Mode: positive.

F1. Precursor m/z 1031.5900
• 67.055|10 = C5H7+
• 79.054|28 = C6H7+
• 81.034|46 = C5H5O+
• 81.070|20 = C6H9+
• 83.049|22 = C5H7O+
• 91.054|16 = C7H7+
• 93.070|16 = C7H9+
• 95.049|19 = C6H7O+
• 95.086|16 = C7H11+
• 97.065|11 = C6H9O+
• 105.070|21 = C8H9+
• 107.049|10 = C7H7O+
• 107.085|11 = C8H11+
• 117.070|11 = C9H9+
• 119.085|11 = C9H11+
• 121.101|8 = C9H13+
• 123.081|10 = C8H11O+
• 126.022|40 = C2H8NO3S+
• 129.070|8 = C10H9+
• 131.085|22 = C10H11+
• 133.101|10
• 145.101|9 = C11H13+
• 147.117|8 = C11H15+
• 149.096|9 = C10H13O+
• 157.101|10 = C12H13+
• 159.117|12 = C12H15+
• 199.148|9 = C15H19+
• 208.063|12 = C7H14NO4S+
• 209.133|17
• 213.164|8 = C16H21+
• 227.143|19 = C16H19O+
• 319.241|23
• 337.252|48
• 462.267|100 = C26H40NO4S+
• 463.270|8
• 480.277|25 = C26H42NO5S+
Assignment: The ion is C52H91N2O14S2+. Retention 241 s.
Chance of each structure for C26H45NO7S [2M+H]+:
19% Taurocholic acid, CC(CCC(=O)NCCS(=O)(=O)O)C1CCC2C3C(O)CC4CC(O)CCC4(C)C3CC(O)C12C
5% CC(CCC(=O)NCCS(=O)(=O)O)C1CCC2C3(O)CCC4CC(O)CCC4(C)C3CC(O)C12C
76% other

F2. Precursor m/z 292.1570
• 55.018|5 = C3H3O+
• 55.055|4
• 57.034|4 = C3H5O+
• 57.070|4 = C4H9+
• 67.054|5 = C5H7+
• 69.070|37 = C5H9+
• 71.049|5 = C4H7O+
• 79.054|5 = C6H7+
• 81.070|12 = C6H9+
• 83.049|3
• 83.086|12 = C6H11+
• 93.070|14 = C7H9+
• 95.085|16 = C7H11+
• 97.065|17 = C6H9O+
• 105.000|3
• 107.085|18 = C8H11+
• 109.101|8 = C8H13+
• 111.080|5 = C7H11O+
• 111.117|7 = C8H15+
• 135.117|64 = C10H15+
• 143.089|21 = C8H15S+
• 153.127|100 = C10H17O+
• 154.131|5
• 171.138|22 = C10H19O2+
• 246.152|4
• 274.146|3
• 275.130|36 = C13H23O4S+ loss of NH3
• 292.157|8 = precursor
Assignment: The ion is C13H26NO4S+. Likely class: Carboxylic acids and derivatives. Retention 243 s.

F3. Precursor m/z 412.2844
• 67.054|19 = C5H7+
• 76.039|86 = C2H6NO2+
• 81.070|69 = C6H9+
• 85.065|17 = C5H9O+
• 89.060|25
• 91.054|17 = C7H7+
• 93.070|37 = C7H9+
• 95.085|30 = C7H11+
• 105.070|42 = C8H9+
• 107.085|32 = C8H11+
• 109.101|28 = C8H13+
• 119.086|26 = C9H11+
• 121.101|27 = C9H13+
• 131.086|29 = C10H11+
• 133.101|35
• 145.101|33 = C11H13+
• 147.117|32 = C11H15+
• 157.101|21 = C12H13+
• 158.081|44 = C7H12NO3+
• 159.117|53 = C12H15+
• 161.132|79 = C12H17+
• 171.117|15 = C13H15+
• 173.132|28 = C13H17+
• 175.148|19 = C13H19+
• 185.132|32 = C14H17+
• 199.132|19
• 199.148|100 = C15H19+
• 200.136|32
• 209.133|28 = C16H17+
• 211.148|15 = C16H19+
• 213.164|41 = C16H21+
• 227.143|17 = C16H19O+
• 239.179|16 = C18H23+
• 319.242|52 = C24H31+ loss of C2H7NO3
• 337.252|57 = C24H33O+ loss of C2H5NO2
• 412.285|46 = precursor
Assignment: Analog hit: Glycoursodeoxycholic acid | CC(CCC(=O)NCC(=O)O)C1CCC2C3C(O)CC4CC(O)CCC4(C)C3CCC12C | [M+H-2H2O]+ | delta -2.0157 | -H2. Ion formula C26H38NO3+. The scaffold is a hypothesis. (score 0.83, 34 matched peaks). Retention 245 s.

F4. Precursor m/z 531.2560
• 55.055|4 = C4H7+
• 58.042|4
• 59.050|6 = C3H7O+
• 67.055|6 = C5H7+
• 71.049|14 = C4H7O+
• 73.029|20 = C3H5O2+
• 73.065|7 = C4H9O+
• 79.054|5 = C6H7+
• 80.055|11
• 81.070|8 = C6H9+
• 85.028|11 = C4H5O2+
• 86.097|4
• 87.044|30 = C4H7O2+
• 89.060|100 = C4H9O2+
• 90.063|6
• 93.070|5 = C7H9+
• 95.086|6 = C7H11+
• 101.060|4 = C5H9O2+
• 102.067|7
• 103.039|6 = C4H7O3+
• 103.075|4
• 105.070|4 = C8H9+
• 107.086|5 = C8H11+
• 109.101|6 = C8H13+
• 113.060|4 = C6H9O2+
• 117.091|4
• 124.081|9
• 131.070|5 = C6H11O3+
• 133.086|55
• 162.113|19
• 177.112|17 = C8H17O4+
• 221.138|8 = C10H21O5+
• 355.224|34 = C21H32NaO3+
• 356.229|4
• 447.347|5
• 531.254|38 = precursor
Assignment: Likely formula C27H40O9 ([M+Na]+, ion C27H40NaO9+). Retention 249 s.
Chance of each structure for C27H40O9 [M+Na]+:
39% CC12CCC(O)CC1=CCC1C2CCC2(C)C(C(=O)COC3OC(C(=O)O)C(O)C(O)C3O)CCC12
4% CC(=O)C1(O)CCC2C3CCC4CC(OC5OC(C(=O)O)C(O)C(O)C5O)=CCC4(C)C3CCC21C
57% other

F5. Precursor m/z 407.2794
• 79.054|11 = C6H7+
• 81.070|10 = C6H9+
• 93.070|10 = C7H9+
• 95.085|14 = C7H11+
• 105.070|10 = C8H9+
• 107.085|22 = C8H11+
• 109.101|12 = C8H13+
• 119.085|7 = C9H11+
• 121.101|10 = C9H13+
• 131.085|16 = C10H11+
• 133.101|10
• 135.117|8 = C10H15+
• 145.101|10 = C11H13+
• 147.117|11 = C11H15+
• 149.096|100 = C10H13O+
• 150.099|23
• 157.101|15 = C12H13+
• 159.117|17 = C12H15+
• 161.132|8 = C12H17+
• 167.106|8 = C10H15O2+
• 173.132|7 = C13H17+
• 197.132|7 = C15H17+
• 199.148|7 = C15H19+
• 209.116|13 = C12H17O3+
• 211.148|15 = C16H19+
• 225.164|7
• 245.153|7 = C16H21O2+
• 253.195|10
• 255.210|14 = C19H27+
• 269.138|9 = C14H21O5+
• 307.241|8 = C23H31+
• 317.226|12 = C24H29+ loss of H10O5
• 335.236|28 = C24H31O+ loss of H8O4
• 353.247|100 = C24H33O2+ loss of 3 H2O
• 354.251|11
• 371.258|55 = C24H35O3+ loss of 2 H2O
Assignment: Likely formula C24H38O5 ([M+H]+, ion C24H39O5+). Likely class: Steroids and steroid derivatives. Retention 252 s.
Chance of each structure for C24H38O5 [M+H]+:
8% 3-alpha-7-beta-12-keto, CC(CCC(=O)O)C1CCC2C3C(O)CC4CC(O)CCC4(C)C3CC(=O)C12C
6% 3alpha,12beta-Dihydroxy-11-oxo-5beta-cholan-24-oic Acid, CC(CCC(=O)O)C1CCC2C3CCC4CC(O)CCC4(C)C3C(=O)C(O)C12C
3% CC(CCC(=O)O)C1CC(=O)C2C3CCC4CC(O)CCC4(C)C3CC(O)C12C
83% other

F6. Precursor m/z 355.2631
• 67.055|6 = C5H7+
• 79.054|6 = C6H7+
• 81.070|20 = C6H9+
• 85.028|9 = C4H5O2+
• 91.054|6 = C7H7+
• 93.070|14 = C7H9+
• 95.085|16 = C7H11+
• 101.060|6 = C5H9O2+
• 105.070|17 = C8H9+
• 107.085|22 = C8H11+
• 109.101|9 = C8H13+
• 119.085|16 = C9H11+
• 121.101|10 = C9H13+
• 131.085|11 = C10H11+
• 133.101|21
• 135.117|10 = C10H15+
• 143.107|77 = C8H15O2+
• 144.110|14
• 145.101|23 = C11H13+
• 147.117|19 = C11H15+
• 157.101|6 = C12H13+
• 159.117|26 = C12H15+
• 161.133|11 = C12H17+
• 171.117|6 = C13H15+
• 173.132|9 = C13H17+
• 185.133|8 = C14H17+
• 199.148|10 = C15H19+
• 211.148|7 = C16H19+
• 213.164|16 = C16H21+
• 227.179|7 = C17H23+
• 241.195|6 = C18H25+
• 245.153|7 = C16H21O2+
• 247.169|7 = C16H23O2+
• 259.169|8 = C17H23O2+ loss of C7H12
• 261.185|6 = C17H25O2+ loss of C7H10
• 355.264|100 = precursor
Assignment: Best ion formula, uncertain: C24H35O2+. Retention 255 s.

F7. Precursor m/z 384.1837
• 67.055|34 = C5H7+
• 74.006|15 = C2H4NS+
• 79.054|52 = C6H7+
• 81.070|24 = C6H9+
• 88.039|75 = C3H6NO2+
• 91.054|46 = C7H7+
• 93.070|46 = C7H9+
• 95.085|26 = C7H11+
• 105.070|41 = C8H9+
• 107.085|23 = C8H11+
• 109.101|14 = C8H13+
• 114.055|13 = C5H8NO2+
• 116.071|22 = C5H10NO2+
• 117.070|43 = C9H9+
• 119.085|34 = C9H11+
• 120.011|28 = C3H6NO2S+
• 120.995|43 = C3H5O3S+
• 121.101|21 = C9H13+
• 129.070|15 = C10H9+
• 131.085|46 = C10H11+
• 133.101|21
• 135.117|11 = C10H15+
• 138.022|100 = C3H8NO3S+
• 145.101|33 = C11H13+
• 147.117|14 = C11H15+
• 159.117|15 = C12H15+
• 160.060|11 = C6H10NO4+
• 162.022|38 = C5H8NO3S+
• 187.148|37 = C14H19+
• 190.017|23 = C6H8NO4S+
• 204.175|29 = C14H22N+
• 208.027|55 = C6H10NO5S+
• 264.195|20 = C16H26NO2+
• 324.162|27 = C17H26NO3S+ loss of C2H4O2
• 338.178|18 = C18H28NO3S+ loss of CH2O2
• 384.184|100 = precursor
Assignment: Best ion formula, uncertain: C19H30NO5S+. Retention 255 s.
Chance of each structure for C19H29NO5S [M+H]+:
14% CC12CCC3C(C(O)C=C4CC(OS(N)(=O)=O)CCC43C)C1CCC2=O
86% other

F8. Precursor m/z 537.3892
• 73.029|12
• 81.070|9 = C6H9+
• 84.044|10
• 84.081|75 = C5H10N+
• 87.044|10
• 89.060|40
• 95.085|9 = C7H11+
• 101.071|7
• 107.085|10 = C8H11+
• 119.086|8 = C9H11+
• 128.071|11 = C6H10NO2+
• 129.066|34
• 129.102|56 = C6H13N2O+
• 130.050|41
• 130.086|49 = C6H12NO2+
• 133.086|21
• 145.101|8 = C11H13+
• 147.076|51
• 147.113|38 = C6H15N2O2+
• 159.117|9 = C12H15+
• 199.148|11 = C15H19+
• 209.132|18 = C16H17+
• 211.148|10 = C16H19+
• 213.164|14 = C16H21+
• 223.148|7 = C17H19+
• 227.144|16 = C16H19O+
• 227.178|8 = C17H23+
• 229.158|7 = C16H21O+
• 295.205|8 = C21H27O+
• 319.241|33
• 337.252|64
• 483.322|20
• 483.363|12
• 501.377|14
• 519.382|12
• 537.390|100 = precursor
Assignment: Level 3: C30H52N2O6 | [M+H]+ | Lys-CA or isomer | NCCCCC(NC(=O)CCC(C)C1CCC2C3C(O)CC4CC(O)CCC4(C)C3CC(O)C12C)C(=O)O. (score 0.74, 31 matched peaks). Retention 257 s.

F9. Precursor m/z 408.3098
• 67.055|6 = C5H7+
• 81.070|7 = C6H9+
• 85.065|5 = C5H9O+
• 89.060|6
• 93.070|8 = C7H9+
• 95.085|10 = C7H11+
• 101.060|4
• 105.070|9 = C8H9+
• 107.085|10 = C8H11+
• 109.101|6 = C8H13+
• 111.080|8 = C7H11O+
• 119.085|7 = C9H11+
• 121.101|6 = C9H13+
• 127.075|5 = C7H11O2+
• 131.085|5 = C10H11+
• 133.101|15
• 135.117|4
• 145.101|7 = C11H13+
• 147.117|6 = C11H15+
• 157.101|4 = C12H13+
• 159.117|7 = C12H15+
• 199.148|8 = C15H19+
• 211.149|6 = C16H19+
• 213.164|9 = C16H21+
• 227.179|4
• 229.159|6
• 241.196|3
• 261.185|6 = C17H25O2+
• 335.237|6
• 353.247|14
• 354.251|9
• 355.263|100 = C24H35O2+ loss of 2 H2O + NH3
• 356.267|11
• 371.258|7
• 373.274|41 = C24H37O3+ loss of H2O + NH3
• 374.277|5
Assignment: The ion is C24H42NO4+. Likely class: Steroids and steroid derivatives. Retention 257 s.
Chance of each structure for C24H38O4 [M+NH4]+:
37% Apocholic acid, CC(CCC(=O)O)C1CCC2=C3CCC4CC(O)CCC4(C)C3CC(O)C21C
7% 7alpha-hydroxy-3-oxo-5beta-cholan-24-oate, CC(CCC(=O)O)C1CCC2C3C(O)CC4CC(=O)CCC4(C)C3CCC12C
56% other

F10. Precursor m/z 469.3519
• 59.050|24 = C3H7O+
• 81.070|39 = C6H9+
• 89.060|61
• 93.070|32 = C7H9+
• 95.085|49 = C7H11+
• 97.065|33 = C6H9O+
• 105.070|26 = C8H9+
• 107.085|55 = C8H11+
• 109.101|42 = C8H13+
• 115.075|60 = C6H11O2+
• 119.086|24 = C9H11+
• 121.101|28 = C9H13+
• 125.096|43 = C8H13O+
• 133.086|22
• 133.101|25
• 143.107|65 = C8H15O2+
• 145.101|32 = C11H13+
• 147.117|25 = C11H15+
• 159.117|39 = C12H15+
• 162.112|29
• 171.117|25 = C13H15+
• 173.133|24 = C13H17+
• 185.132|23 = C14H17+
• 199.148|23 = C15H19+
• 211.148|22 = C16H19+
• 251.179|43 = C19H23+
• 253.195|100 = C19H25+
• 255.210|72 = C19H27+
• 271.205|94
• 283.241|45
• 295.240|23
• 299.138|61
• 300.142|54
• 379.299|79 = C27H39O+ loss of H10O5
• 397.310|93 = C27H41O2+ loss of H8O4
• 415.320|40 = C27H43O3+ loss of 3 H2O
Assignment: Likely formula C27H48O6 ([M+H]+, ion C27H49O6+). Likely class: Steroids and steroid derivatives. Retention 257 s.

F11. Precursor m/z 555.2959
• 73.029|4
• 81.070|4 = C6H9+
• 87.044|4 = C4H7O2+
• 89.060|14
• 93.070|3
• 95.086|3
• 109.101|4
• 133.086|7
• 133.101|4
• 427.317|3
• 457.329|100 = C27H46NaO4+ loss of H2O4S
• 458.332|12
• 475.339|31 = C27H48NaO5+ loss of SO3
• 476.343|4
Assignment: Likely formula C27H48O8S ([M+Na]+, ion C27H48NaO8S+). Likely class: Steroids and steroid derivatives. Retention 259 s.

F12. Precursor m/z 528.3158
• 81.070|4
• 85.065|8 = C5H9O+
• 89.060|8 = C4H9O2+
• 95.085|4 = C7H11+
• 109.101|4
• 111.080|5 = C7H11O+
• 121.101|3
• 133.086|4
• 133.101|4
• 135.117|5 = C10H15+
• 141.018|9 = C6H5O4+
• 147.117|5 = C11H15+
• 159.117|4
• 161.133|5 = C12H17+
• 173.132|3
• 175.148|3
• 189.127|4
• 199.148|3
• 253.195|14 = C19H25+
• 255.210|8 = C19H27+
• 257.226|6 = C19H29+
• 281.226|65 = C21H29+
• 282.229|6
• 299.236|100 = C21H31O+
• 300.240|9
• 317.247|12 = C21H33O2+
• 335.258|21 = C21H35O3+
Assignment: Likely formula C27H42O9 ([M+NH4]+, ion C27H46NO9+). Likely class: Steroids and steroid derivatives. Retention 260 s.

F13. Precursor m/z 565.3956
• 60.056|3
• 70.065|7 = C4H8N+
• 73.029|2
• 81.070|1 = C6H9+
• 83.049|2
• 85.065|1 = C5H9O+
• 87.044|2
• 89.060|11
• 93.070|2 = C7H9+
• 95.085|1 = C7H11+
• 105.070|1 = C8H9+
• 107.086|1 = C8H11+
• 112.087|3 = C5H10N3+
• 114.102|1 = C5H12N3+
• 115.087|3 = C5H11N2O+
• 116.070|5 = C5H10NO2+
• 119.085|1 = C9H11+
• 121.101|1 = C9H13+
• 130.098|2 = C5H12N3O+
• 133.086|5
• 145.101|1 = C11H13+
• 158.092|13 = C6H12N3O2+
• 159.117|2 = C12H15+
• 175.119|19 = C6H15N4O2+
• 177.112|2
• 199.148|1 = C15H19+
• 209.133|3 = C16H17+
• 211.148|1 = C16H19+
• 213.164|1 = C16H21+
• 227.143|2 = C16H19O+
• 319.241|3
• 337.252|4
• 431.316|1
• 494.337|3 = C30H44N3O3+ loss of H9NO3
• 547.384|3 = C30H51N4O5+ loss of H2O
• 565.396|100 = precursor
Assignment: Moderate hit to Arg-CA, C(CCCN=C(N)N)(NC(=O)CCC(C)C1CCC2C3C(O)CC4CC(O)CCC4(C)C3CC(O)C12C)C(=O)O; C30H52N4O6 as [M+H]+. The formula is firmer than the structure. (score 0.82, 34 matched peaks). Retention 260 s.

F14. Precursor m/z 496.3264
• 60.045|20
• 73.029|26
• 80.054|14
• 81.070|13 = C6H9+
• 87.044|15
• 88.039|13 = C3H6NO2+
• 89.060|66
• 93.070|10
• 95.085|11 = C7H11+
• 102.067|12
• 105.070|9 = C8H9+
• 106.050|93 = C3H8NO3+
• 107.086|13 = C8H11+
• 109.101|11
• 121.101|9 = C9H13+
• 133.086|35
• 133.101|9
• 145.101|10 = C11H13+
• 147.117|9 = C11H15+
• 157.101|9 = C12H13+
• 159.117|14 = C12H15+
• 177.112|11
• 188.091|12
• 199.148|11 = C15H19+
• 209.132|33 = C16H17+
• 213.164|18 = C16H21+
• 225.164|8 = C17H21+
• 227.143|20 = C16H19O+
• 227.179|11 = C17H23+
• 253.195|8
• 319.241|44 = C24H31+
• 337.252|95 = C24H33O+
• 399.326|12
• 442.295|100 = C27H40NO4+ loss of 3 H2O
• 443.297|11
• 460.306|18 = C27H42NO5+ loss of 2 H2O
Assignment: C27H45NO7, [M+H]+: Ser-CA or an isomer (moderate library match). CC(CCC(=O)NC(CO)C(=O)O)C1CCC2C3C(O)CC4CC(O)CCC4(C)C3CC(O)C12C The spectrum does not separate it from Ser-aMCA (CC(CCC(=O)NC(CO)C(=O)O)C1CCC2C3C(O)C(O)C4CC(O)CCC4(C)C3CCC12C). Belongs to Steroids and steroid derivatives. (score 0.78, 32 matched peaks). Retention 260 s.

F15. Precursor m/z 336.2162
• 60.081|8 = C3H10N+
• 85.028|100 = C4H5O2+
• 91.054|5 = C7H7+
• 105.070|7 = C8H9+
• 119.085|5 = C9H11+
• 147.117|22 = C11H15+
• 157.049|5 = C7H9O4+
• 175.112|7 = C12H15O+
• 277.143|11 = C16H21O4+ loss of C3H9N
• 336.216|37 = precursor
Assignment: The ion is C19H30NO4+. Likely class: Fatty Acyls. Retention 261 s.

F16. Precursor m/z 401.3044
• 67.055|19 = C5H7+
• 79.054|15 = C6H7+
• 81.070|41 = C6H9+
• 83.086|17 = C6H11+
• 85.028|28
• 85.065|18 = C5H9O+
• 93.070|31 = C7H9+
• 95.085|37 = C7H11+
• 105.070|25 = C8H9+
• 107.085|34 = C8H11+
• 109.101|26 = C8H13+
• 119.085|29 = C9H11+
• 121.101|16 = C9H13+
• 131.086|17 = C10H11+
• 133.101|22
• 135.117|26 = C10H15+
• 145.086|24
• 145.102|29 = C11H13+
• 147.117|25 = C11H15+
• 149.133|13 = C11H17+
• 157.101|14 = C12H13+
• 159.117|35 = C12H15+
• 161.132|26 = C12H17+
• 171.117|15 = C13H15+
• 173.133|16 = C13H17+
• 175.148|17 = C13H19+
• 185.132|15 = C14H17+
• 199.148|15 = C15H19+
• 201.163|14 = C15H21+
• 213.164|23 = C16H21+
• 215.180|18 = C16H23+
• 227.179|27 = C17H23+
• 241.195|14 = C18H25+
• 253.194|31
• 383.293|22 = C26H39O2+ loss of H2O
• 401.307|100 = precursor
Assignment: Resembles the [M+H-H2O]+ spectrum of Deoxycholic acid (CC(CCC(=O)O)C1CCC2C3CCC4CC(O)CCC4(C)C3CC(O)C12C, m/z 375.2894); the precursor differs by +C2H2. That gives C26H41O3+. Treat the relationship as a lead only. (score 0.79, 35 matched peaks). Retention 265 s.

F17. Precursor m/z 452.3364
• 62.060|49 = C2H8NO+
• 81.070|7 = C6H9+
• 89.060|5
• 93.070|6 = C7H9+
• 95.085|7 = C7H11+
• 105.070|5 = C8H9+
• 107.085|9 = C8H11+
• 109.101|6 = C8H13+
• 119.086|6 = C9H11+
• 121.101|5 = C9H13+
• 131.085|6 = C10H11+
• 133.101|6
• 135.117|5 = C10H15+
• 144.102|22 = C7H14NO2+
• 145.101|10 = C11H13+
• 147.117|7 = C11H15+
• 157.101|5 = C12H13+
• 159.117|10 = C12H15+
• 161.132|5 = C12H17+
• 171.117|5 = C13H15+
• 173.132|5 = C13H17+
• 185.132|5 = C14H17+
• 199.148|10 = C15H19+
• 209.132|13 = C16H17+
• 211.149|5 = C16H19+
• 213.164|16 = C16H21+
• 227.143|9 = C16H19O+
• 227.179|10 = C17H23+
• 241.196|5 = C18H25+
• 319.242|15 = C24H31+
• 337.252|28 = C24H33O+
• 352.300|6 = C25H38N+
• 398.305|100 = C26H40NO2+ loss of 3 H2O
• 399.308|10
• 416.316|18 = C26H42NO3+ loss of 2 H2O
• 434.327|6 = C26H44NO4+ loss of H2O
Assignment: Likely formula C26H45NO5 ([M+H]+, ion C26H46NO5+). Likely class: Steroids and steroid derivatives. Retention 265 s.

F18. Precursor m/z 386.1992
• 67.054|10 = C5H7+
• 69.070|38 = C5H9+
• 70.065|12 = C4H8N+
• 79.054|10 = C6H7+
• 81.070|14 = C6H9+
• 85.029|9 = C4H5O2+
• 88.039|21 = C3H6NO2+
• 91.054|12 = C7H7+
• 93.070|13 = C7H9+
• 95.085|14 = C7H11+
• 97.011|9 = C5H5S+
• 100.039|8 = C4H6NO2+
• 105.070|14 = C8H9+
• 107.085|10 = C8H11+
• 109.101|7 = C8H13+
• 114.055|56 = C5H8NO2+
• 116.070|11 = C5H10NO2+
• 117.070|8 = C9H9+
• 119.085|10 = C9H11+
• 121.101|8 = C9H13+
• 123.026|13 = C7H7S+
• 129.996|8 = C4H4NO2S+
• 131.086|9 = C10H11+
• 132.011|8 = C4H6NO2S+
• 133.101|8
• 140.034|8 = C6H6NO3+
• 142.050|22 = C6H8NO3+
• 145.101|9 = C11H13+
• 147.117|10 = C11H15+
• 158.045|11 = C6H8NO4+
• 160.060|100 = C6H10NO4+
• 161.132|7 = C12H17+
• 262.162|13 = C16H24NS+
• 308.167|30 = C17H26NO2S+ loss of C2H6O3
• 322.183|31 = C18H28NO2S+ loss of CH2O2 + H2O
• 368.189|12 = C19H30NO4S+ loss of H2O
Assignment: Best ion formula, uncertain: C19H32NO5S+. Retention 266 s.

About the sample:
Source: Homo sapiens
Acquired on: Q Exactive
Study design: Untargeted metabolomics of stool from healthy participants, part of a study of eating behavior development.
Extract: ethanol-water (9:1)
Clinical group: healthy
Method: C18 RP-UHPLC, Q Exactive, positive mode
Material: stool
Project: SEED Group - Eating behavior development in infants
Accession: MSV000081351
